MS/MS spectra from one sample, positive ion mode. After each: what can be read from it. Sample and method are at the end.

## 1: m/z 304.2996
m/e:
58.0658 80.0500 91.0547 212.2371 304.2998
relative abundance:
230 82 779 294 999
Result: Benzododecinium, CCCCCCCCCCCC[N+](C)(C)Cc1ccccc1 or a close isomer (C21H38N, [M]+). Confidence 0.97. Retention 7.2 min.
Peak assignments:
- 58.0658 C3H8N+
- 80.0500 C5H6N+
- 91.0547 C7H7+
- 212.2371 C14H30N+ (loss of C7H8)
- 304.2998 C21H38N+ precursor
Structure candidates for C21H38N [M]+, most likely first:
- Benzododecinium, CCCCCCCCCCCC[N+](C)(C)Cc1ccccc1: 97%
- something else: 3%

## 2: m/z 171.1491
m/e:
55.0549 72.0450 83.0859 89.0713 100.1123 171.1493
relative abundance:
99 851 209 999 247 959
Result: Likely formula C9H18N2O ([M+H]+, ion C9H19N2O+). Confidence 0.95. Retention 7.2 min.
Peak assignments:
- 55.0549 C4H7+
- 72.0450 C3H6NO+ (loss of C6H13N)
- 83.0859 C6H11+ (loss of C3H8N2O)
- 89.0713 C3H9N2O+ (loss of C6H10)
- 100.1123 C6H14N+ (loss of C3H5NO)
- 171.1493 C9H19N2O+ precursor
Structure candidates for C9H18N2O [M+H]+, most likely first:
- 3-Cyclohexyl-1,1-dimethylurea, CN(C)C(=O)NC1CCCCC1: 24%
- 3-(cyclohexylamino)propanamide, NC(=O)CCNC1CCCCC1: 5%
- 1-Cyclohexyl-3-ethylurea, CCNC(=O)NC1CCCCC1: 4%
- something else: 67%

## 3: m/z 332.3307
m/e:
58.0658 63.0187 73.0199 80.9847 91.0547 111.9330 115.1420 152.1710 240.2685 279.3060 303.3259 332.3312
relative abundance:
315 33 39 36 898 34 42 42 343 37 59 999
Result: Benzyl-dimethyl-tetradecylammonium, CCCCCCCCCCCCCC[N+](C)(C)Cc1ccccc1 or a close isomer (C23H42N, [M]+). Class: Benzene and substituted derivatives. Confidence 0.94. Retention 7.2 min.
Peak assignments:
- 58.0658 C3H8N+
- 91.0547 C7H7+
- 240.2685 C16H34N+ (loss of C7H8)
- 279.3060 C20H39+ (loss of C3H3N)
- 332.3312 C23H42N+ precursor
Structure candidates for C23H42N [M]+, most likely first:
- Benzyl-dimethyl-tetradecylammonium, CCCCCCCCCCCCCC[N+](C)(C)Cc1ccccc1: 94%
- something else: 6%

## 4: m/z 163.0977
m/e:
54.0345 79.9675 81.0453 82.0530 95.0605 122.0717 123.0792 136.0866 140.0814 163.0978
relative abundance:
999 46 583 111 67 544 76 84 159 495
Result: The ion is C8H11N4+. Confidence 1.00. Retention 6.9 min.
Peak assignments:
- 54.0345 C3H4N+
- 81.0453 C4H5N2+ (loss of C4H6N2)
- 95.0605 C5H7N2+ (loss of C3H4N2)
- 122.0717 C6H8N3+ (loss of C2H3N)
- 136.0866 C7H10N3+ (loss of HCN)
- 163.0978 C8H11N4+ precursor

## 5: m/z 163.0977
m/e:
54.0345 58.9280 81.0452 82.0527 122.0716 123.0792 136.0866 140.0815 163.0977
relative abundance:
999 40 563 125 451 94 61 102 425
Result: The ion is C8H11N4+. Confidence 1.00. Retention 7.0 min.
Peak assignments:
- 54.0345 C3H4N+
- 81.0452 C4H5N2+ (loss of C4H6N2)
- 122.0716 C6H8N3+ (loss of C2H3N)
- 136.0866 C7H10N3+ (loss of HCN)
- 163.0977 C8H11N4+ precursor

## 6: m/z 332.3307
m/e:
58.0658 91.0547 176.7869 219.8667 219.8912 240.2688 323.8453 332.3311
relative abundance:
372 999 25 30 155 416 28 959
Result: Benzyl-dimethyl-tetradecylammonium, CCCCCCCCCCCCCC[N+](C)(C)Cc1ccccc1 or a close isomer (C23H42N, [M]+). Class: Benzene and substituted derivatives. Confidence 0.95. Retention 6.8 min.
Peak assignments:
- 58.0658 C3H8N+
- 91.0547 C7H7+
- 240.2688 C16H34N+ (loss of C7H8)
- 332.3311 C23H42N+ precursor
Structure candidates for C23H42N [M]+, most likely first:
- Benzyl-dimethyl-tetradecylammonium, CCCCCCCCCCCCCC[N+](C)(C)Cc1ccccc1: 95%
- something else: 5%

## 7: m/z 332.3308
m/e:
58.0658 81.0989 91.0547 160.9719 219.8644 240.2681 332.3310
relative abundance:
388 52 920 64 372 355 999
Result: Benzyl-dimethyl-tetradecylammonium, CCCCCCCCCCCCCC[N+](C)(C)Cc1ccccc1 or a close isomer (C23H42N, [M]+). Confidence 0.94. Retention 7.6 min.
Peak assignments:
- 58.0658 C3H8N+
- 91.0547 C7H7+
- 240.2681 C16H34N+ (loss of C7H8)
- 332.3310 C23H42N+ precursor
Structure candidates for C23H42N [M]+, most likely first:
- Benzyl-dimethyl-tetradecylammonium, CCCCCCCCCCCCCC[N+](C)(C)Cc1ccccc1: 94%
- something else: 6%

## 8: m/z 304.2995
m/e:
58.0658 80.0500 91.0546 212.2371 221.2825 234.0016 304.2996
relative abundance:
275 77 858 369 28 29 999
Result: Benzododecinium, CCCCCCCCCCCC[N+](C)(C)Cc1ccccc1 or a close isomer (C21H38N, [M]+). Class: Benzene and substituted derivatives. Confidence 0.97. Retention 7.0 min.
Peak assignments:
- 58.0658 C3H8N+
- 80.0500 C5H6N+
- 91.0546 C7H7+
- 212.2371 C14H30N+ (loss of C7H8)
- 304.2996 C21H38N+ precursor
Structure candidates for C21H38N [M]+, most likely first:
- Benzododecinium, CCCCCCCCCCCC[N+](C)(C)Cc1ccccc1: 97%
- something else: 3%

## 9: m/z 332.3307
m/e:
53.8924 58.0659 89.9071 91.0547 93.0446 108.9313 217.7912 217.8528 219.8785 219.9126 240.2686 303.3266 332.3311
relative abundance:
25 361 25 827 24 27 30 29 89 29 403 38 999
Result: Benzyl-dimethyl-tetradecylammonium, CCCCCCCCCCCCCC[N+](C)(C)Cc1ccccc1 or a close isomer (C23H42N, [M]+). Class: Benzene and substituted derivatives. Confidence 0.95. Retention 6.9 min.
Peak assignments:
- 58.0659 C3H8N+
- 91.0547 C7H7+
- 240.2686 C16H34N+ (loss of C7H8)
- 332.3311 C23H42N+ precursor
Structure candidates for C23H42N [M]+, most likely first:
- Benzyl-dimethyl-tetradecylammonium, CCCCCCCCCCCCCC[N+](C)(C)Cc1ccccc1: 95%
- something else: 5%

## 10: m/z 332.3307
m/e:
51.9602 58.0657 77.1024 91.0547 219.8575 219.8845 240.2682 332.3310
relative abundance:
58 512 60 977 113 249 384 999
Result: Benzyl-dimethyl-tetradecylammonium, CCCCCCCCCCCCCC[N+](C)(C)Cc1ccccc1 or a close isomer (C23H42N, [M]+). Confidence 0.94. Retention 7.3 min.
Peak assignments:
- 58.0657 C3H8N+
- 91.0547 C7H7+
- 240.2682 C16H34N+ (loss of C7H8)
- 332.3310 C23H42N+ precursor
Structure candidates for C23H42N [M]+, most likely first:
- Benzyl-dimethyl-tetradecylammonium, CCCCCCCCCCCCCC[N+](C)(C)Cc1ccccc1: 94%
- something else: 6%

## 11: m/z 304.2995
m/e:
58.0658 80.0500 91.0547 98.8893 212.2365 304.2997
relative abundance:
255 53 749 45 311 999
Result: Benzododecinium, CCCCCCCCCCCC[N+](C)(C)Cc1ccccc1 or a close isomer (C21H38N, [M]+). Class: Benzene and substituted derivatives. Confidence 0.97. Retention 7.4 min.
Peak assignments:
- 58.0658 C3H8N+
- 80.0500 C5H6N+
- 91.0547 C7H7+
- 304.2997 C21H38N+ precursor
Structure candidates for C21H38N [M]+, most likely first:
- Benzododecinium, CCCCCCCCCCCC[N+](C)(C)Cc1ccccc1: 97%
- something else: 3%

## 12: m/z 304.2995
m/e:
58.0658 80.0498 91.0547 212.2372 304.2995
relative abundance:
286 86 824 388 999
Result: Benzododecinium, CCCCCCCCCCCC[N+](C)(C)Cc1ccccc1 or a close isomer (C21H38N, [M]+). Class: Benzene and substituted derivatives. Confidence 0.97. Retention 7.3 min.
Peak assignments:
- 58.0658 C3H8N+
- 80.0498 C5H6N+
- 91.0547 C7H7+
- 212.2372 C14H30N+ (loss of C7H8)
- 304.2995 C21H38N+ precursor
Structure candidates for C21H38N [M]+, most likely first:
- Benzododecinium, CCCCCCCCCCCC[N+](C)(C)Cc1ccccc1: 97%
- something else: 3%

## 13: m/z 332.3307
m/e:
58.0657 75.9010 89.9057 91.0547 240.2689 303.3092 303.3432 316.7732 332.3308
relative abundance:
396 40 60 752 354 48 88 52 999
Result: Benzyl-dimethyl-tetradecylammonium, CCCCCCCCCCCCCC[N+](C)(C)Cc1ccccc1 or a close isomer (C23H42N, [M]+). Confidence 0.95. Retention 7.3 min.
Peak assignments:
- 58.0657 C3H8N+
- 91.0547 C7H7+
- 240.2689 C16H34N+ (loss of C7H8)
- 332.3308 C23H42N+ precursor
Structure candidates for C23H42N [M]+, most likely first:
- Benzyl-dimethyl-tetradecylammonium, CCCCCCCCCCCCCC[N+](C)(C)Cc1ccccc1: 95%
- something else: 5%

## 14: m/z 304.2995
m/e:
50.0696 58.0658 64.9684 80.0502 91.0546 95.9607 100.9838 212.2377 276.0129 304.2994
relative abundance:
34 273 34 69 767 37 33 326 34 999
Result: Benzododecinium, CCCCCCCCCCCC[N+](C)(C)Cc1ccccc1 or a close isomer (C21H38N, [M]+). Class: Benzene and substituted derivatives. Confidence 0.96. Retention 7.3 min.
Peak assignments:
- 58.0658 C3H8N+
- 80.0502 C5H6N+
- 91.0546 C7H7+
- 212.2377 C14H30N+ (loss of C7H8)
- 304.2994 C21H38N+ precursor
Structure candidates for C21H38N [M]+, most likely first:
- Benzododecinium, CCCCCCCCCCCC[N+](C)(C)Cc1ccccc1: 96%
- something else: 4%

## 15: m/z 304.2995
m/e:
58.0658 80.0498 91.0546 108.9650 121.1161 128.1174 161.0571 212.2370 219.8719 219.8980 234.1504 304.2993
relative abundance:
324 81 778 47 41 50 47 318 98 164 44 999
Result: Benzododecinium, CCCCCCCCCCCC[N+](C)(C)Cc1ccccc1 or a close isomer (C21H38N, [M]+). Confidence 0.94. Retention 7.5 min.
Peak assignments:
- 58.0658 C3H8N+
- 80.0498 C5H6N+
- 91.0546 C7H7+
- 212.2370 C14H30N+ (loss of C7H8)
- 304.2993 C21H38N+ precursor
Structure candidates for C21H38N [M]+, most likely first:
- Benzododecinium, CCCCCCCCCCCC[N+](C)(C)Cc1ccccc1: 94%
- something else: 6%

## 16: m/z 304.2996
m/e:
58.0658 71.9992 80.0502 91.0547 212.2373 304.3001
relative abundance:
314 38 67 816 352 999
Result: Benzododecinium, CCCCCCCCCCCC[N+](C)(C)Cc1ccccc1 or a close isomer (C21H38N, [M]+). Class: Benzene and substituted derivatives. Confidence 0.97. Retention 7.6 min.
Peak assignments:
- 58.0658 C3H8N+
- 80.0502 C5H6N+
- 91.0547 C7H7+
- 212.2373 C14H30N+ (loss of C7H8)
- 304.3001 C21H38N+ precursor
Structure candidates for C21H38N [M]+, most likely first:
- Benzododecinium, CCCCCCCCCCCC[N+](C)(C)Cc1ccccc1: 97%
- something else: 3%

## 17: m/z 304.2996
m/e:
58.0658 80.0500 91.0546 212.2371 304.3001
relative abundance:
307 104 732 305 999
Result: Benzododecinium, CCCCCCCCCCCC[N+](C)(C)Cc1ccccc1 or a close isomer (C21H38N, [M]+). Class: Benzene and substituted derivatives. Confidence 0.97. Retention 7.7 min.
Peak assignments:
- 58.0658 C3H8N+
- 80.0500 C5H6N+
- 91.0546 C7H7+
- 212.2371 C14H30N+ (loss of C7H8)
- 304.3001 C21H38N+ precursor
Structure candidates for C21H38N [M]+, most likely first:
- Benzododecinium, CCCCCCCCCCCC[N+](C)(C)Cc1ccccc1: 97%
- something else: 3%

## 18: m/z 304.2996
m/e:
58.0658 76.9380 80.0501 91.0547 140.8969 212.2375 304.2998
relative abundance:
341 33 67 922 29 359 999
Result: Benzododecinium, CCCCCCCCCCCC[N+](C)(C)Cc1ccccc1 or a close isomer (C21H38N, [M]+). Confidence 0.97. Retention 7.1 min.
Peak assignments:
- 58.0658 C3H8N+
- 80.0501 C5H6N+
- 91.0547 C7H7+
- 212.2375 C14H30N+ (loss of C7H8)
- 304.2998 C21H38N+ precursor
Structure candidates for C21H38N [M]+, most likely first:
- Benzododecinium, CCCCCCCCCCCC[N+](C)(C)Cc1ccccc1: 97%
- something else: 3%

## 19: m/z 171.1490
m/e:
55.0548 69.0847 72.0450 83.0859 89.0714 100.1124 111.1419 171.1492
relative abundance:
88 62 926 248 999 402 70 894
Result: Likely formula C9H18N2O ([M+H]+, ion C9H19N2O+). Confidence 0.92. Retention 6.8 min.
Peak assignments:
- 55.0548 C4H7+
- 72.0450 C3H6NO+ (loss of C6H13N)
- 83.0859 C6H11+ (loss of C3H8N2O)
- 89.0714 C3H9N2O+ (loss of C6H10)
- 100.1124 C6H14N+ (loss of C3H5NO)
- 171.1492 C9H19N2O+ precursor

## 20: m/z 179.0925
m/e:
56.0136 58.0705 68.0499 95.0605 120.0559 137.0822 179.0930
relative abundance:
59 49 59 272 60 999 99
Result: Likely formula C8H10N4O ([M+H]+, ion C8H11N4O+). Confidence 0.91. Retention 8.0 min.
Peak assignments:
- 56.0136 C2H2NO+
- 68.0499 C4H6N+
- 95.0605 C5H7N2+ (loss of C3H4N2O)
- 120.0559 C6H6N3+ (loss of C2H5NO)
- 137.0822 C6H9N4+ (loss of C2H2O)
- 179.0930 C8H11N4O+ precursor

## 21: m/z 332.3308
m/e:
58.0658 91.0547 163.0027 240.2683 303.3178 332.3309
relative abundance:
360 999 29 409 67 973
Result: Benzyl-dimethyl-tetradecylammonium, CCCCCCCCCCCCCC[N+](C)(C)Cc1ccccc1 or a close isomer (C23H42N, [M]+). Class: Benzene and substituted derivatives. Confidence 0.96. Retention 7.0 min.
Peak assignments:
- 58.0658 C3H8N+
- 91.0547 C7H7+
- 240.2683 C16H34N+ (loss of C7H8)
- 332.3309 C23H42N+ precursor
Structure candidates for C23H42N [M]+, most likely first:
- Benzyl-dimethyl-tetradecylammonium, CCCCCCCCCCCCCC[N+](C)(C)Cc1ccccc1: 96%
- something else: 4%

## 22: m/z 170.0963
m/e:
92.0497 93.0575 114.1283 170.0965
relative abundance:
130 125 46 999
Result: The ion is C12H12N+. Class: Benzene and substituted derivatives. Confidence 1.00. Retention 6.8 min.
Peak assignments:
- 92.0497 C6H6N+ (loss of C6H6)
- 93.0575 C6H7N+•
- 170.0965 C12H12N+ precursor

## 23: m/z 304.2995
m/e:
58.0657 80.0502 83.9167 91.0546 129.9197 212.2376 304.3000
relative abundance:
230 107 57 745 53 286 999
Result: Benzododecinium, CCCCCCCCCCCC[N+](C)(C)Cc1ccccc1 or a close isomer (C21H38N, [M]+). Class: Benzene and substituted derivatives. Confidence 0.96. Retention 8.0 min.
Peak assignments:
- 58.0657 C3H8N+
- 80.0502 C5H6N+
- 91.0546 C7H7+
- 212.2376 C14H30N+ (loss of C7H8)
- 304.3000 C21H38N+ precursor
Structure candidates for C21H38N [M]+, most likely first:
- Benzododecinium, CCCCCCCCCCCC[N+](C)(C)Cc1ccccc1: 96%
- something else: 4%

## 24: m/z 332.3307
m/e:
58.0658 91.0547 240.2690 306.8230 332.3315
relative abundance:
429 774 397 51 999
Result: Benzyl-dimethyl-tetradecylammonium, CCCCCCCCCCCCCC[N+](C)(C)Cc1ccccc1 or a close isomer (C23H42N, [M]+). Confidence 0.96. Retention 7.5 min.
Peak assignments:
- 58.0658 C3H8N+
- 91.0547 C7H7+
- 240.2690 C16H34N+ (loss of C7H8)
- 332.3315 C23H42N+ precursor
Structure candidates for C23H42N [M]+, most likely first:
- Benzyl-dimethyl-tetradecylammonium, CCCCCCCCCCCCCC[N+](C)(C)Cc1ccccc1: 96%
- something else: 4%

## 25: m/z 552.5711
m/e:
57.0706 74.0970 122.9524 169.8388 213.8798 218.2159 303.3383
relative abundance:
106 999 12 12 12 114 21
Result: The ion is C36H74NO2+. Confidence 0.99. Retention 7.3 min.
Peak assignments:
- 57.0706 C4H9+

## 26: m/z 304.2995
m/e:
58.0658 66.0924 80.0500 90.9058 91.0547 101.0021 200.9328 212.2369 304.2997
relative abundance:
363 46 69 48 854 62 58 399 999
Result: Benzododecinium, CCCCCCCCCCCC[N+](C)(C)Cc1ccccc1 or a close isomer (C21H38N, [M]+). Class: Benzene and substituted derivatives. Confidence 0.96. Retention 7.8 min.
Peak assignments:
- 58.0658 C3H8N+
- 80.0500 C5H6N+
- 91.0547 C7H7+
- 212.2369 C14H30N+ (loss of C7H8)
- 304.2997 C21H38N+ precursor
Structure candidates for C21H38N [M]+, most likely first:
- Benzododecinium, CCCCCCCCCCCC[N+](C)(C)Cc1ccccc1: 96%
- something else: 4%

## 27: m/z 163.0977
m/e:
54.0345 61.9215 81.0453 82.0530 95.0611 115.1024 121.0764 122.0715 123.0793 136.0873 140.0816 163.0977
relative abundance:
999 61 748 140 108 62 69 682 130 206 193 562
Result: The ion is C8H11N4+. Confidence 1.00. Retention 8.0 min.
Peak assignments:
- 54.0345 C3H4N+
- 81.0453 C4H5N2+ (loss of C4H6N2)
- 95.0611 C5H7N2+ (loss of C3H4N2)
- 121.0764 C7H9N2+ (loss of CH2N2)
- 122.0715 C6H8N3+ (loss of C2H3N)
- 123.0793 C6H9N3+•
- 136.0873 C7H10N3+ (loss of HCN)
- 163.0977 C8H11N4+ precursor

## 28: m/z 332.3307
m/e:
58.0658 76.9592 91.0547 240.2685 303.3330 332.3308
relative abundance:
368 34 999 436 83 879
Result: Benzyl-dimethyl-tetradecylammonium, CCCCCCCCCCCCCC[N+](C)(C)Cc1ccccc1 or a close isomer (C23H42N, [M]+). Class: Benzene and substituted derivatives. Confidence 0.96. Retention 7.1 min.
Peak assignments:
- 58.0658 C3H8N+
- 91.0547 C7H7+
- 240.2685 C16H34N+ (loss of C7H8)
- 332.3308 C23H42N+ precursor
Structure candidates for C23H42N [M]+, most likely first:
- Benzyl-dimethyl-tetradecylammonium, CCCCCCCCCCCCCC[N+](C)(C)Cc1ccccc1: 96%
- something else: 4%

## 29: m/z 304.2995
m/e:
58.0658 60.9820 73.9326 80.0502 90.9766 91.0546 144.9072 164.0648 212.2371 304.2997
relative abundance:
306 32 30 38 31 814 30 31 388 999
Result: Benzododecinium, CCCCCCCCCCCC[N+](C)(C)Cc1ccccc1 or a close isomer (C21H38N, [M]+). Confidence 0.96. Retention 6.9 min.
Peak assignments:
- 58.0658 C3H8N+
- 80.0502 C5H6N+
- 91.0546 C7H7+
- 212.2371 C14H30N+ (loss of C7H8)
- 304.2997 C21H38N+ precursor
Structure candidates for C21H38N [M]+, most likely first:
- Benzododecinium, CCCCCCCCCCCC[N+](C)(C)Cc1ccccc1: 96%
- something else: 4%

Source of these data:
Listed for the study as a whole: Botrytis cinerea, Bacillus subtilis
Instrument: Q Exactive HF
Preparation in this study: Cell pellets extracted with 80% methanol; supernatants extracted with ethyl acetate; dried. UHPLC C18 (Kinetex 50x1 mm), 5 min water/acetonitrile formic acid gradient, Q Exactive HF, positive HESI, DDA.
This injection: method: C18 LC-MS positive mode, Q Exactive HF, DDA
Dataset: Botrytis-Bacillus - Interaction
